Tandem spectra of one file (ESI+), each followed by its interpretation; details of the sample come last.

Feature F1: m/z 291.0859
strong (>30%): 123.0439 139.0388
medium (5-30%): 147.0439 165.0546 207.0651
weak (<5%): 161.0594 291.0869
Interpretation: Neutral formula C15H14O6 ([M+H]+); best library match epicatechin, SMILES c1c(C2Oc3cc(O)cc(O)c3CC2O)ccc(O)c1O. Ambiguous: 3`,4,4`,5,7-Pentahydroxyflavan (Oc1cc(O)c2c(c1)OC(c1ccc(O)c(O)c1)CC2O) fits too. Elutes at 1.6 min.
Assigned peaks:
  123.0439 = C7H7O2+ loss of C8H8O4
  139.0388 = C7H7O3+ loss of C8H8O3
  147.0439 = C9H7O2+ loss of C6H8O4
  161.0594 = C10H9O2+ loss of C5H6O4
  165.0546 = C9H9O3+ loss of C6H6O3
  207.0651 = C11H11O4+ loss of C4H4O2
  291.0869 = C15H15O6+ (precursor)

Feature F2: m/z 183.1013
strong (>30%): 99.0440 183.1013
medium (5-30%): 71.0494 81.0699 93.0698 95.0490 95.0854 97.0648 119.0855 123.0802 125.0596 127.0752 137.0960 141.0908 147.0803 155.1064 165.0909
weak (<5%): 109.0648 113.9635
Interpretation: Ion C10H15O3+, likely [M+H]+ of C10H14O3; structure open. Confidence 0.83. Elutes at 1.6 min.
Assigned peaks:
  71.0494 = C4H7O+ loss of C6H8O2
  81.0699 = C6H9+ loss of C4H6O3
  93.0698 = C7H9+ loss of C3H6O3
  95.0490 = C6H7O+ loss of C4H8O2
  95.0854 = C7H11+ loss of C3H4O3
  97.0648 = C6H9O+ loss of C4H6O2
  99.0440 = C5H7O2+ loss of C5H8O
  109.0648 = C7H9O+ loss of C3H6O2
  119.0855 = C9H11+ loss of CH2O2 + H2O
  123.0802 = C8H11O+ loss of C2H4O2
  125.0596 = C7H9O2+ loss of C3H6O
  127.0752 = C7H11O2+ loss of C3H4O
  137.0960 = C9H13O+ loss of CH2O2
  141.0908 = C8H13O2+ loss of C2H2O
  147.0803 = C10H11O+ loss of 2 H2O
  155.1064 = C9H15O2+ loss of CO
  165.0909 = C10H13O2+ loss of H2O
  183.1013 = C10H15O3+ (precursor)

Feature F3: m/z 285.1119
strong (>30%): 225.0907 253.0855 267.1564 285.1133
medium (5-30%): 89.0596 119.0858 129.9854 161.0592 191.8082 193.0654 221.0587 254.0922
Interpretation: The ion is C17H17O4+. Confidence 1.00. Elutes at 1.6 min.
Assigned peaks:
  119.0858 = C9H11+ loss of C8H6O4
  161.0592 = C10H9O2+ loss of C7H8O2
  193.0654 = C14H9O+ loss of C3H8O3
  221.0587 = C15H9O2+ loss of C2H8O2
  225.0907 = C15H13O2+ loss of C2H4O2
  253.0855 = C16H13O3+ loss of CH4O
  285.1133 = C17H17O4+ (precursor)

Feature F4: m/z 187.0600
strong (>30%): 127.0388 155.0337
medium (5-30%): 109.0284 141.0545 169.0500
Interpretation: Ion C8H11O5+, likely [M+H]+ of C8H10O5; structure open. Confidence 0.96. Elutes at 1.7 min.
Candidates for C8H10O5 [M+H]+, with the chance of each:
  5,6-dimethoxybenzene-1,2,4-triol, COc1c(O)cc(O)c(O)c1OC, p=0.08
  3,6-dimethoxybenzene-1,2,4-triol, COc1cc(O)c(OC)c(O)c1O (in silico), p=0.07
  2,4-dimethoxybenzene-1,3,5-triol, COc1c(O)cc(O)c(OC)c1O, p=0.04
  4R-Talactone B, COC(=O)CC1=C(O)C(=O)OC1C, p=0.04
  none of these, p=0.77
Assigned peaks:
  109.0284 = C6H5O2+ loss of C2H6O3
  127.0388 = C6H7O3+ loss of C2H4O2
  141.0545 = C7H9O3+ loss of CH2O2
  155.0337 = C7H7O4+ loss of CH4O
  169.0500 = C8H9O4+ loss of H2O

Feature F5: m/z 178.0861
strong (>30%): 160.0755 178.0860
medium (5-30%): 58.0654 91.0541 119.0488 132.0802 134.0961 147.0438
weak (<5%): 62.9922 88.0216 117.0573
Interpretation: The ion is C10H12NO2+. Confidence 0.99. Elutes at 1.7 min.
Assigned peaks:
  58.0654 = C3H8N+ loss of C7H4O2
  91.0541 = C7H7+ loss of C3H5NO2
  119.0488 = C8H7O+ loss of C2H5NO
  132.0802 = C9H10N+ loss of CH2O2
  134.0961 = C9H12N+ loss of CO2
  147.0438 = C9H7O2+ loss of CH5N
  160.0755 = C10H10NO+ loss of H2O
  178.0860 = C10H12NO2+ (precursor)

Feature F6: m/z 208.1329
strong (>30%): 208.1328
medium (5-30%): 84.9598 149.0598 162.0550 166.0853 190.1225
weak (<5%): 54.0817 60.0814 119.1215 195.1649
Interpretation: The ion is C12H18NO2+. Confidence 0.99. Elutes at 1.7 min.
Assigned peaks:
  60.0814 = C3H10N+ loss of C9H8O2
  149.0598 = C9H9O2+ loss of C3H9N
  166.0853 = C9H12NO2+ loss of C3H6
  190.1225 = C12H16NO+ loss of H2O
  208.1328 = C12H18NO2+ (precursor)

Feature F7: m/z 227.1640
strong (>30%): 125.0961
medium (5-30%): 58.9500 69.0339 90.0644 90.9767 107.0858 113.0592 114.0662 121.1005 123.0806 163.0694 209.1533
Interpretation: The ion is C13H23O3+. Confidence 0.96. Elutes at 1.8 min.
Candidates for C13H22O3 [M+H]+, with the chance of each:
  CC=CC(=O)CC1CCC(C)C(CCO)O1, p=0.13
  none of these, p=0.87
Assigned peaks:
  69.0339 = C4H5O+ loss of C9H18O2
  107.0858 = C8H11+ loss of C5H12O3
  113.0592 = C6H9O2+ loss of C7H14O
  121.1005 = C9H13+ loss of C4H10O3
  123.0806 = C8H11O+ loss of C5H12O2
  125.0961 = C8H13O+ loss of C5H10O2
  209.1533 = C13H21O2+ loss of H2O

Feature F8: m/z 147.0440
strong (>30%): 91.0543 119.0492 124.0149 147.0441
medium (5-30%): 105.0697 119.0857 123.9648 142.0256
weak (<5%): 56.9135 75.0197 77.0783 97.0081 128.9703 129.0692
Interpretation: The ion is C9H7O2+. Confidence 1.00. Elutes at 1.8 min.
Assigned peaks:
  91.0543 = C7H7+ loss of C2O2
  119.0492 = C8H7O+ loss of CO
  147.0441 = C9H7O2+ (precursor)

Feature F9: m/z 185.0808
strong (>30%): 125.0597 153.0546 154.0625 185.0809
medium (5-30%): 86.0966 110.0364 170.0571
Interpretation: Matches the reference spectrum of 3,4,5-Trimethoxyphenol. Formula C9H12O4, ion [M+H]+, structure COc1cc(O)cc(OC)c1OC. Elutes at 1.8 min.
Assigned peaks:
  125.0597 = C7H9O2+ loss of C2H4O2
  153.0546 = C8H9O3+ loss of CH4O
  154.0625 = C8H10O3+•
  185.0809 = C9H13O4+ (precursor)

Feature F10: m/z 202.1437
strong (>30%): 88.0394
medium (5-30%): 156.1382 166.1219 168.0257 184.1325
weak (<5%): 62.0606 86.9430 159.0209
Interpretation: Ion C10H20NO3+, likely [M+H]+ of C10H19NO3; structure open. Confidence 0.90. Elutes at 1.9 min.
Assigned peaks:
  62.0606 = C2H8NO+ loss of C8H12O2
  88.0394 = C3H6NO2+ loss of C7H14O
  156.1382 = C9H18NO+ loss of CH2O2
  166.1219 = C10H16NO+ loss of 2 H2O
  184.1325 = C10H18NO2+ loss of H2O

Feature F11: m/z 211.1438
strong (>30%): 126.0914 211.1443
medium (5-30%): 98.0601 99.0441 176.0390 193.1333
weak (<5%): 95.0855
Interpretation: The ion is C11H19N2O2+. Confidence 1.00. Elutes at 1.9 min.
Assigned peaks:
  95.0855 = C7H11+ loss of C4H8N2O2
  98.0601 = C5H8NO+ loss of C6H11NO
  99.0441 = C5H7O2+ loss of C6H12N2
  126.0914 = C7H12NO+ loss of C4H7NO
  193.1333 = C11H17N2O+ loss of H2O
  211.1443 = C11H19N2O2+ (precursor)

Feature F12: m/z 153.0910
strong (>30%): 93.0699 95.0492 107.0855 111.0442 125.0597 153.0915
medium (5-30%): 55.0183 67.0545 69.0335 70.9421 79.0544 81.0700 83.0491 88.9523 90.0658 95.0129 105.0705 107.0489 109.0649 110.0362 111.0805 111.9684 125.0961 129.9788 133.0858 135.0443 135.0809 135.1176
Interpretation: The ion is C9H13O2+. Confidence 1.00. Elutes at 1.9 min.
Assigned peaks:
  55.0183 = C3H3O+ loss of C6H10O
  67.0545 = C5H7+ loss of C4H6O2
  69.0335 = C4H5O+ loss of C5H8O
  79.0544 = C6H7+ loss of C3H6O2
  81.0700 = C6H9+ loss of C3H4O2
  83.0491 = C5H7O+ loss of C4H6O
  93.0699 = C7H9+ loss of C2H4O2
  95.0129 = C5H3O2+ loss of C4H10
  95.0492 = C6H7O+ loss of C3H6O
  105.0705 = C8H9+ loss of CH4O2
  107.0489 = C7H7O+ loss of C2H6O
  107.0855 = C8H11+ loss of CH2O2
  109.0649 = C7H9O+ loss of C2H4O
  110.0362 = C6H6O2+•
  111.0442 = C6H7O2+ loss of C3H6
  111.0805 = C7H11O+ loss of C2H2O
  125.0597 = C7H9O2+ loss of C2H4
  125.0961 = C8H13O+ loss of CO
  135.0809 = C9H11O+ loss of H2O
  153.0915 = C9H13O2+ (precursor)

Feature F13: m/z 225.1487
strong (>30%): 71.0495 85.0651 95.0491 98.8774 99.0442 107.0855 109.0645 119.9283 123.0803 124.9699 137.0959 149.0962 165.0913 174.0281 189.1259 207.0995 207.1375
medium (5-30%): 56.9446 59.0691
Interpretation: The ion is C13H21O3+. Confidence 0.90. Elutes at 1.9 min.
Assigned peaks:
  71.0495 = C4H7O+ loss of C9H14O2
  85.0651 = C5H9O+ loss of C8H12O2
  95.0491 = C6H7O+ loss of C7H14O2
  99.0442 = C5H7O2+ loss of C8H14O
  107.0855 = C8H11+ loss of C5H10O3
  109.0645 = C7H9O+ loss of C6H12O2
  123.0803 = C8H11O+ loss of C5H10O2
  137.0959 = C9H13O+ loss of C4H8O2
  149.0962 = C10H13O+ loss of C3H8O2
  165.0913 = C10H13O2+ loss of C3H8O
  207.1375 = C13H19O2+ loss of H2O

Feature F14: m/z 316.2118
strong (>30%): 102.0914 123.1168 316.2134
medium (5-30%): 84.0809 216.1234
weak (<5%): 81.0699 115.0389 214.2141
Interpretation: Ion C16H30NO5+, likely [M+H]+ of C16H29NO5; structure open. Confidence 0.89. Elutes at 1.9 min.
Candidates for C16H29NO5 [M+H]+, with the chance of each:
  COC(=O)CCC(=O)OCCN1C(C)(C)CC(O)CC1(C)C, p=0.11
  CC1(C)CC(OC(=O)CCCC(=O)O)CC(C)(C)N1CCO (in silico), p=0.03
  COC(=O)CCC(=O)OC1CC(C)(C)N(CCO)C(C)(C)C1 (in silico), p=0.03
  none of these, p=0.83
Assigned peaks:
  81.0699 = C6H9+
  84.0809 = C5H10N+
  102.0914 = C5H12NO+
  115.0389 = C5H7O3+
  123.1168 = C9H15+ loss of C7H15NO5
  216.1234 = C10H18NO4+ loss of C6H12O
  316.2134 = C16H30NO5+ (precursor)

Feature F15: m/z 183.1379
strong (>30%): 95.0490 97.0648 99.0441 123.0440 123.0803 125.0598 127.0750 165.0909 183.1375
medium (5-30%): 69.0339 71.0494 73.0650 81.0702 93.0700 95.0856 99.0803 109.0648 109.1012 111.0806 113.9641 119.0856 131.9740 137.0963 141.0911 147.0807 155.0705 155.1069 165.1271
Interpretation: The ion is C11H19O2+. Confidence 1.00. Elutes at 2.0 min.
Assigned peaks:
  69.0339 = C4H5O+ loss of C7H14O
  71.0494 = C4H7O+ loss of C7H12O
  73.0650 = C4H9O+ loss of C7H10O
  81.0702 = C6H9+ loss of C5H10O2
  93.0700 = C7H9+ loss of C4H10O2
  95.0490 = C6H7O+ loss of C5H12O
  95.0856 = C7H11+ loss of C4H8O2
  97.0648 = C6H9O+ loss of C5H10O
  99.0441 = C5H7O2+ loss of C6H12
  99.0803 = C6H11O+ loss of C5H8O
  109.0648 = C7H9O+ loss of C4H10O
  109.1012 = C8H13+ loss of C3H6O2
  111.0806 = C7H11O+ loss of C4H8O
  119.0856 = C9H11+ loss of C2H8O2
  123.0803 = C8H11O+ loss of C3H8O
  125.0598 = C7H9O2+ loss of C4H10
  127.0750 = C7H11O2+ loss of C4H8
  137.0963 = C9H13O+ loss of C2H6O
  141.0911 = C8H13O2+ loss of C3H6
  155.1069 = C9H15O2+ loss of C2H4
  165.1271 = C11H17O+ loss of H2O
  183.1375 = C11H19O2+ (precursor)

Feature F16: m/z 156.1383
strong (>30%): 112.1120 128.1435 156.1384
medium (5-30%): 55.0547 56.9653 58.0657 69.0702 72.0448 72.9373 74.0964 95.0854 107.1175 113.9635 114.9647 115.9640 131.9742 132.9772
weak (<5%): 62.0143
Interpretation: The ion is C9H18NO+. Confidence 0.99. Elutes at 2.0 min.
Assigned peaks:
  55.0547 = C4H7+ loss of C5H11NO
  58.0657 = C3H8N+ loss of C6H10O
  69.0702 = C5H9+ loss of C4H9NO
  72.0448 = C3H6NO+ loss of C6H12
  74.0964 = C4H12N+ loss of C5H6O
  95.0854 = C7H11+ loss of C2H7NO
  112.1120 = C7H14N+ loss of C2H4O
  128.1435 = C8H18N+ loss of CO
  156.1384 = C9H18NO+ (precursor)

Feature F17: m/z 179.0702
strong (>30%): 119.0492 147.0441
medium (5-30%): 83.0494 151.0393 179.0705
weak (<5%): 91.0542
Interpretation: The ion is C10H11O3+. Likely class: Cinnamic acids and derivatives. Confidence 1.00. Elutes at 2.0 min.
Assigned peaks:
  83.0494 = C5H7O+ loss of C5H4O2
  91.0542 = C7H7+ loss of C3H4O3
  119.0492 = C8H7O+ loss of C2H4O2
  147.0441 = C9H7O2+ loss of CH4O
  151.0393 = C8H7O3+ loss of C2H4
  179.0705 = C10H11O3+ (precursor)

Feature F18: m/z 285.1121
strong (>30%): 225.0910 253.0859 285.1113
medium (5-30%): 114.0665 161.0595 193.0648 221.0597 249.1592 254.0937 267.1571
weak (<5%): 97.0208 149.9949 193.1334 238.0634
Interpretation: The ion is C17H17O4+. Confidence 1.00. Elutes at 2.0 min.
Assigned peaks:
  161.0595 = C10H9O2+ loss of C7H8O2
  193.0648 = C14H9O+ loss of C3H8O3
  221.0597 = C15H9O2+ loss of C2H8O2
  225.0910 = C15H13O2+ loss of C2H4O2
  253.0859 = C16H13O3+ loss of CH4O
  285.1113 = C17H17O4+ (precursor)

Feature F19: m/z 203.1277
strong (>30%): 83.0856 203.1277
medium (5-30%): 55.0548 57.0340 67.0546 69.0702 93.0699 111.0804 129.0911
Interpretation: The ion is C10H19O4+. Confidence 1.00. Elutes at 2.1 min.
Candidates, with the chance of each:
  O=C(CCCCCCO)OCC(O)CO as [M+H-H2O]+ (in silico), p=0.11
  2,3-dihydroxypropyl hept-4-enoate, CCC=CCCC(=O)OCC(O)CO as [M+H]+, p=0.04
  none of these, p=0.85
Assigned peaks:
  55.0548 = C4H7+ loss of C6H12O4
  57.0340 = C3H5O+ loss of C7H14O3
  67.0546 = C5H7+ loss of C5H12O4
  69.0702 = C5H9+ loss of C5H10O4
  83.0856 = C6H11+ loss of C4H8O4
  93.0699 = C7H9+ loss of C3H10O4
  111.0804 = C7H11O+ loss of C3H8O3
  129.0911 = C7H13O2+ loss of C3H6O2
  203.1277 = C10H19O4+ (precursor)

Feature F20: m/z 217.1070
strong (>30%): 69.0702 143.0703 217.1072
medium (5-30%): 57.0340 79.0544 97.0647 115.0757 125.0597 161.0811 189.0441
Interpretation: Best ion formula, uncertain: C10H17O5+. Confidence 0.59. Elutes at 2.1 min.
Assigned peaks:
  57.0340 = C3H5O+ loss of C7H12O4
  69.0702 = C5H9+ loss of C5H8O5
  79.0544 = C6H7+ loss of C4H10O5
  97.0647 = C6H9O+ loss of C4H8O4
  115.0757 = C6H11O2+ loss of C4H6O3
  125.0597 = C7H9O2+ loss of C3H8O3
  143.0703 = C7H11O3+ loss of C3H6O2
  161.0811 = C7H13O4+ loss of C3H4O
  217.1072 = C10H17O5+ (precursor)

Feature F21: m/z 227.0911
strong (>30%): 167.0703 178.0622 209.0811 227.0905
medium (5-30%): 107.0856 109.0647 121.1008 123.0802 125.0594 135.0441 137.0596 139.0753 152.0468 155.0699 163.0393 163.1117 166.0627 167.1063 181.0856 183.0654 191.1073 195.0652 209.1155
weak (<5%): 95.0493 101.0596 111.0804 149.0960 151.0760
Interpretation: The ion is C11H15O5+. Confidence 1.00. Elutes at 2.1 min.
Assigned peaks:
  95.0493 = C6H7O+ loss of C5H8O4
  101.0596 = C5H9O2+ loss of C6H6O3
  107.0856 = C8H11+ loss of C3H4O5
  109.0647 = C7H9O+ loss of C4H6O4
  111.0804 = C7H11O+ loss of C4H4O4
  121.1008 = C9H13+ loss of C2H2O5
  123.0802 = C8H11O+ loss of C3H4O4
  125.0594 = C7H9O2+ loss of C4H6O3
  135.0441 = C8H7O2+ loss of C3H8O3
  137.0596 = C8H9O2+ loss of C3H6O3
  139.0753 = C8H11O2+ loss of C3H4O3
  149.0960 = C10H13O+ loss of CH2O4
  151.0760 = C9H11O2+ loss of C2H4O3
  155.0699 = C8H11O3+ loss of C3H4O2
  163.0393 = C9H7O3+ loss of C2H8O2
  166.0627 = C9H10O3+•
  167.0703 = C9H11O3+ loss of C2H4O2
  178.0622 = C10H10O3+•
  181.0856 = C10H13O3+ loss of CH2O2
  183.0654 = C9H11O4+ loss of C2H4O
  195.0652 = C10H11O4+ loss of CH4O
  209.0811 = C11H13O4+ loss of H2O
  227.0905 = C11H15O5+ (precursor)

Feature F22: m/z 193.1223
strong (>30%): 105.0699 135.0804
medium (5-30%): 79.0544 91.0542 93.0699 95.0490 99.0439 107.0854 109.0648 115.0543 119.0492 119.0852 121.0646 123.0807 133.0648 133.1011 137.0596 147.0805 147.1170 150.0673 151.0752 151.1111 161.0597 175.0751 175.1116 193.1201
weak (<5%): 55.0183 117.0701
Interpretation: The ion is C12H17O2+. Confidence 1.00. Elutes at 2.1 min.
Assigned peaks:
  55.0183 = C3H3O+ loss of C9H14O
  79.0544 = C6H7+ loss of C6H10O2
  91.0542 = C7H7+ loss of C5H10O2
  93.0699 = C7H9+ loss of C5H8O2
  95.0490 = C6H7O+ loss of C6H10O
  99.0439 = C5H7O2+ loss of C7H10
  105.0699 = C8H9+ loss of C4H8O2
  107.0854 = C8H11+ loss of C4H6O2
  109.0648 = C7H9O+ loss of C5H8O
  115.0543 = C9H7+ loss of C3H10O2
  117.0701 = C9H9+ loss of C3H8O2
  119.0492 = C8H7O+ loss of C4H10O
  119.0852 = C9H11+ loss of C3H6O2
  121.0646 = C8H9O+ loss of C4H8O
  123.0807 = C8H11O+ loss of C4H6O
  133.0648 = C9H9O+ loss of C3H8O
  133.1011 = C10H13+ loss of C2H4O2
  135.0804 = C9H11O+ loss of C3H6O
  137.0596 = C8H9O2+ loss of C4H8
  147.0805 = C10H11O+ loss of C2H6O
  147.1170 = C11H15+ loss of CH2O2
  150.0673 = C9H10O2+•
  151.0752 = C9H11O2+ loss of C3H6
  151.1111 = C10H15O+ loss of C2H2O
  175.1116 = C12H15O+ loss of H2O
  193.1201 = C12H17O2+ (precursor)

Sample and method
Source given for the study: environmental samples
Acquired on: Q Exactive
Study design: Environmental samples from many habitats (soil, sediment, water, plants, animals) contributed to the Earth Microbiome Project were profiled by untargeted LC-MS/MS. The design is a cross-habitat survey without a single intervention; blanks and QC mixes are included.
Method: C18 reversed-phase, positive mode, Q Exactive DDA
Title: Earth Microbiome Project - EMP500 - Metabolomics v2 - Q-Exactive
